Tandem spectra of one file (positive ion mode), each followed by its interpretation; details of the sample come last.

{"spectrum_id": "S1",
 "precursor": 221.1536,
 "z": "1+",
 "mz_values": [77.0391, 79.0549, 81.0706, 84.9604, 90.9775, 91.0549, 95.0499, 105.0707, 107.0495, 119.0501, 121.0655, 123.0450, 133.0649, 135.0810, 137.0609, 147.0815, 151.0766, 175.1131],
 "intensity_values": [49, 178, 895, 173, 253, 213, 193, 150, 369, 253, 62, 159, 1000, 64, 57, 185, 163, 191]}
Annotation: Likely formula C14H20O2 ([M+H]+, ion C14H21O2+). It comes off at 10.2 min.
Structure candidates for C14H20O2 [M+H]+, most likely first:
  1-(2-ethoxyphenyl)-4-methylpentan-1-one, CCOc1ccccc1C(=O)CCC(C)C (0.08)
  1-(4-ethoxyphenyl)-4-methylpentan-1-one, CCOc1ccc(C(=O)CCC(C)C)cc1 (0.08)
  not listed (0.84)

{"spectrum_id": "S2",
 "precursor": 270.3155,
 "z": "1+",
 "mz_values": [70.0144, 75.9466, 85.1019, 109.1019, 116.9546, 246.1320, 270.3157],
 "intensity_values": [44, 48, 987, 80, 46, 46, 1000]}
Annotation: Ion formula C18H40N+; adduct and structure open. Class: Organonitrogen compounds. It comes off at 10.3 min.

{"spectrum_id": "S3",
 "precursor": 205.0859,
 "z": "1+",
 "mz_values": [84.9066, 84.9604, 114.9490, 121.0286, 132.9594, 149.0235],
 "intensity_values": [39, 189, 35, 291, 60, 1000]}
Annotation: Ion formula C12H13O3+; adduct and structure open. It comes off at 10.3 min.
Structure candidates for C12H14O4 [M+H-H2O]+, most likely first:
  Diethyl phthalate, CCOC(=O)c1ccccc1C(=O)OCC (0.30)
  Monobutyl phthalate, CCCCOC(=O)c1ccccc1C(=O)O (0.03)
  not listed (0.67)

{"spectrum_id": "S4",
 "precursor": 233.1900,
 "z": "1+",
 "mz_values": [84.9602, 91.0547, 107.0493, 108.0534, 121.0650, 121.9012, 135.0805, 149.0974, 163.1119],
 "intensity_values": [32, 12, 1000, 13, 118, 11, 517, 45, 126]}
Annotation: Ion formula C16H25O+; adduct and structure open. It comes off at 10.3 min.

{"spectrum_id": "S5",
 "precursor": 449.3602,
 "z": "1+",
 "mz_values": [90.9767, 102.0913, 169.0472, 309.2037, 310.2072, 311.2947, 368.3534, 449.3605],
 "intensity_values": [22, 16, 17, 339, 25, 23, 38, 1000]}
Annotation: Likely formula C26H50O4 ([M+Na]+, ion C26H50NaO4+). Class: Fatty Acyls. It comes off at 10.7 min.
Structure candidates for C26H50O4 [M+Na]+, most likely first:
  bis(8-methylnonyl) hexanedioate, CC(C)CCCCCCCOC(=O)CCCCC(=O)OCCCCCCCC(C)C (0.24)
  bis(2-propylheptyl) hexanedioate, CCCCCC(CCC)COC(=O)CCCCC(=O)OCC(CCC)CCCCC (0.13)
  bis(2-ethyloctyl) hexanedioate, CCCCCCC(CC)COC(=O)CCCCC(=O)OCC(CC)CCCCCC (0.05)
  bis(5-methyl-2-propan-2-ylhexyl) hexanedioate, CC(C)CCC(COC(=O)CCCCC(=O)OCC(CCC(C)C)C(C)C)C(C)C (0.04)
  not listed (0.54)

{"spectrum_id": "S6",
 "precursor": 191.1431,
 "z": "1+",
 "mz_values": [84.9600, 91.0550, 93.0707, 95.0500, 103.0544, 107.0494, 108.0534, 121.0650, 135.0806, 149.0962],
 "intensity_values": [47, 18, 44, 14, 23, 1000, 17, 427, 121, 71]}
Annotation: Ion formula C13H19O+; adduct and structure open. It comes off at 10.8 min.

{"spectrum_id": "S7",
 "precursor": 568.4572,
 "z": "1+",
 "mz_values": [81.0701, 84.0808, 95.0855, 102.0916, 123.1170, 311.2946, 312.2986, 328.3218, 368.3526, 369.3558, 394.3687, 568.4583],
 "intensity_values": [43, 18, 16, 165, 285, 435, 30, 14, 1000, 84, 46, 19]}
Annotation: Ion formula C33H62NO6+; adduct and structure open. Class: Fatty Acyls. It comes off at 10.8 min.

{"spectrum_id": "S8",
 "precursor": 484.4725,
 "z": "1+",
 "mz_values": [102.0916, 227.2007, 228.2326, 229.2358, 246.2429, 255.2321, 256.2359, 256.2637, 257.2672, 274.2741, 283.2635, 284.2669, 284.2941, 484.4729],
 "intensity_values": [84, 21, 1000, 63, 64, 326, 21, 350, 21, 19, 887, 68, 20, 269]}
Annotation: Ion formula probably C30H62NO3+. It comes off at 10.8 min.

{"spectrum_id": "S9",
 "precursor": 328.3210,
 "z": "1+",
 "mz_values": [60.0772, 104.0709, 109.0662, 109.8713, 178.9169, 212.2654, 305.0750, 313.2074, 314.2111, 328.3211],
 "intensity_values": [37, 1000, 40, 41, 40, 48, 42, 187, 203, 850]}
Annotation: Ion formula C20H42NO2+; adduct and structure open. It comes off at 10.8 min.

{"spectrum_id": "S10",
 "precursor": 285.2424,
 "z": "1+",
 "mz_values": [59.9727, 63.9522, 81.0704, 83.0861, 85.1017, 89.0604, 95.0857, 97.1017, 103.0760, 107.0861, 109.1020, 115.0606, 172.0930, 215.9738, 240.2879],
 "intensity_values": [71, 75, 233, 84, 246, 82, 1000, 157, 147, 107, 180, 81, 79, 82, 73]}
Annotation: Ion formula C17H33O3+; adduct and structure open. It comes off at 11.0 min.

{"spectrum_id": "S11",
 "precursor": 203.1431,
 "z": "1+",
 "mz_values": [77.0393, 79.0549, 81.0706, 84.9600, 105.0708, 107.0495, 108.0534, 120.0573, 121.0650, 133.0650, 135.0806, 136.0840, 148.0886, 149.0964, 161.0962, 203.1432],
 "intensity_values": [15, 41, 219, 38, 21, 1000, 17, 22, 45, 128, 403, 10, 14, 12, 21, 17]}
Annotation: Ion formula C14H19O+; adduct and structure open. It comes off at 11.1 min.

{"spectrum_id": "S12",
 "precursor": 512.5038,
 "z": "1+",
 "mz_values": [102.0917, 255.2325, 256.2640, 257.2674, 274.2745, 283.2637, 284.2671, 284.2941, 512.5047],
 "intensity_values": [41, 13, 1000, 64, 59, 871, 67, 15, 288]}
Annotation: Ion formula C32H66NO3+; adduct and structure open. Class: Fatty Acyls. It comes off at 11.2 min.

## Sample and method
MS platform: Thermo Fusion
Run type: standard
Material: metabolite standards
Study: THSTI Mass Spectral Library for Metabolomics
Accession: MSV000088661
